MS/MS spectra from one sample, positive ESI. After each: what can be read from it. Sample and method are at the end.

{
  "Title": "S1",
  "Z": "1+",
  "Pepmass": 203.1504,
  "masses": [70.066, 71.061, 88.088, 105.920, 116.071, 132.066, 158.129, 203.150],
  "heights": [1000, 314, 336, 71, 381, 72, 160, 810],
  "label": ["C4H8N+", "C3H7N2+", "C3H10N3+", "", "C5H10NO2+ (*CCCC(N)C(=O)O)", "", "C7H16N3O+ (CH3NO lost)", "C8H19N4O2+ precursor"]
}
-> Best structure, with high confidence: Symmetric dimethylarginine, CN=C(NC)NCCCC(N)C(=O)O (C8H18N4O2, [M+H]+). Likely class: Carboxylic acids and derivatives. Elutes at 0.9 min.
Candidates for C8H18N4O2 [M+H]+, with the chance of each: 0.92 Symmetric dimethylarginine, CN=C(NC)NCCCC(N)C(=O)O | 0.08 none of these

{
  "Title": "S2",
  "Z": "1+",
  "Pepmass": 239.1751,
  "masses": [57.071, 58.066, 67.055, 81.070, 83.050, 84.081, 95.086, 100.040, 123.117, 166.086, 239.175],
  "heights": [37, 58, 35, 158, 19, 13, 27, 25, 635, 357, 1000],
  "label": ["C4H9+", "C3H8N+", "C5H7+", "C6H9+", "", "", "C7H11+", "", "C9H15+", "C9H12NO2+ (C4H11N lost)", "C13H23N2O2+ precursor"]
}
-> Ion C13H23N2O2+, likely [M+H]+ of C13H22N2O2; structure open. Elutes at 4.3 min.
Candidates for C13H22N2O2 [M+H]+, with the chance of each: 0.49 1-(2,2,6,6-tetramethylpiperidin-4-yl)pyrrolidine-2,5-dione, CC1(C)CC(N2C(=O)CCC2=O)CC(C)(C)N1 | 0.12 1-(2,2,6,6-tetramethylpiperidin-4-yl)pyrrolidine-2,4-dione, CC1(C)CC(N2CC(=O)CC2=O)CC(C)(C)N1 | 0.04 3-(2,2,6,6-tetramethylpiperidin-4-yl)pyrrolidine-2,5-dione, CC1(C)CC(C2CC(=O)NC2=O)CC(C)(C)N1 | 0.35 none of these

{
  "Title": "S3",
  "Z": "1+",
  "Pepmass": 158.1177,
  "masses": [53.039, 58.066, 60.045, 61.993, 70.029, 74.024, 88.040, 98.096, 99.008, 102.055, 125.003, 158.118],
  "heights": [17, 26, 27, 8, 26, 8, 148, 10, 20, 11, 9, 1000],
  "label": ["C4H5+", "C3H8N+", "C2H6NO+ (C6H10O lost)", "", "C3H4NO+ (C5H12O lost)", "C2H4NO2+ (C6H12 lost)", "C3H6NO2+ (C5H10 lost)", "C6H12N+ (C2H4O2 lost)", "", "C4H8NO2+ (C4H8 lost)", "", "C8H16NO2+ precursor"]
}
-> Ion formula C8H16NO2+; adduct and structure open. Elutes at 1.2 min.

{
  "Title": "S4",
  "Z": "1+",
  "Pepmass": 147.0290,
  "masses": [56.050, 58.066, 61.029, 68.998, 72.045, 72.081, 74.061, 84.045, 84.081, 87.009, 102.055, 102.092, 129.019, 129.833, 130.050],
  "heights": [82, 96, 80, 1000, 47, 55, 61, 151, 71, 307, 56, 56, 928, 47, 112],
  "label": ["", "", "C2H5O2+ (C3H2O3 lost)", "C3HO2+ (C2H6O3 lost)", "", "", "", "", "", "C3H3O3+ (C2H4O2 lost)", "", "", "C5H5O4+ (H2O lost)", "", ""]
}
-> Ion formula C5H7O5+; adduct and structure open. Possibly formed in the source. Elutes at 1.3 min.

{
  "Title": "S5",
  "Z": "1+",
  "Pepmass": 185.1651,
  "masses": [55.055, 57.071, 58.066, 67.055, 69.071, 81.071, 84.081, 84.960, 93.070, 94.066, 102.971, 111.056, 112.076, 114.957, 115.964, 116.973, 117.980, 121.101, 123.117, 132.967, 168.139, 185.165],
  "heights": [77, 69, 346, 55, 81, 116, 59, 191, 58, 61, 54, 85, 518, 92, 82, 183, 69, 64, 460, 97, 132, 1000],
  "label": ["C4H7+", "C4H9+", "C3H8N+", "C5H7+", "C5H9+", "C6H9+", "C5H10N+", "", "C7H9+ (C3H12N2O lost)", "C6H8N+ (C4H13NO lost)", "", "", "C6H10NO+ (C4H11N lost)", "", "", "", "", "C9H13+ (CH8N2O lost)", "C9H15+ (CH6N2O lost)", "", "C10H18NO+ (NH3 lost)", "C10H21N2O+ precursor"]
}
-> Ion formula C10H21N2O+; adduct and structure open. Elutes at 1.3 min.

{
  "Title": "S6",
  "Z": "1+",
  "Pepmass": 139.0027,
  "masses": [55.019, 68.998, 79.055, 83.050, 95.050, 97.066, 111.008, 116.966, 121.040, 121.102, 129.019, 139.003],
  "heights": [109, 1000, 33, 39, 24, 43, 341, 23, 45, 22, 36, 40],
  "label": ["C3H3O+ (C3O3 lost)", "C3HO2+ (C3H2O2 lost)", "", "", "", "", "C5H3O3+ (CO lost)", "", "", "", "", "C6H3O4+ precursor"]
}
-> Ion formula C6H3O4+; adduct and structure open. Elutes at 1.4 min.
Candidates for C6H4O5 [M+H-H2O]+, with the chance of each: 0.05 2-hydroxy-6-oxopyran-4-carboxylic acid, O=C(O)c1cc(O)oc(=O)c1 | 0.05 4-hydroxy-6-oxopyran-3-carboxylic acid, O=C(O)c1coc(=O)cc1O | 0.04 4-hydroxy-6-oxopyran-2-carboxylic acid, O=C(O)c1cc(O)cc(=O)o1 | 0.86 none of these

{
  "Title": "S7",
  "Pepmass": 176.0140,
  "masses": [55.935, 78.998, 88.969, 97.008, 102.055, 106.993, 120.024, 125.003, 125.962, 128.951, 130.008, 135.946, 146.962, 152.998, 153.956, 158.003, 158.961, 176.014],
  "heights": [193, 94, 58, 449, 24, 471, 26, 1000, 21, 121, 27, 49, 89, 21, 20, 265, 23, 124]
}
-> Not annotated. Elutes at 4.1 min.

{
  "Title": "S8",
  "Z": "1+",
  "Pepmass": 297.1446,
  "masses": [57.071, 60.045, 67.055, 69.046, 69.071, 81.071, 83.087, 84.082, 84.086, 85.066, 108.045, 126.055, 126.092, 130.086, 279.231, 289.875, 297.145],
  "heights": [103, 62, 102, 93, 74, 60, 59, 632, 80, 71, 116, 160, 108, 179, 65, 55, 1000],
  "label": ["C4H9+", "C2H6NO+", "C5H7+", "", "", "C6H9+", "", "C5H10N+", "", "C5H9O+", "C6H6NO+", "C6H8NO2+", "C7H12NO+", "C6H12NO2+", "", "", "C14H21N2O5+ precursor"]
}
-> Ion formula C14H21N2O5+; adduct and structure open. Likely class: Carboxylic acids and derivatives. Elutes at 1.8 min.
Candidates, with the chance of each: 0.10 CC(=O)NC(CCCC[n+]1ccc(CO)c(O)c1)C(=O)O as [M]+ | 0.08 CC(=O)NC(CCCC[n+]1cc(O)cc(CO)c1)C(=O)O as [M]+ | 0.07 CC(=O)NC(CCCC[n+]1cc([O-])ccc1CO)C(=O)O as [M]+ | 0.75 none of these

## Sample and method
MS platform: Q Exactive
Preparation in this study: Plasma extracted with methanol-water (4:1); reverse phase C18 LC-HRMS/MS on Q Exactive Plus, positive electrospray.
Run type: pooled QC
Method: C18 positive, Q Exactive Plus
Data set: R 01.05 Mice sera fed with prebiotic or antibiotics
Tags: C57Bl/6, Mice, plasma
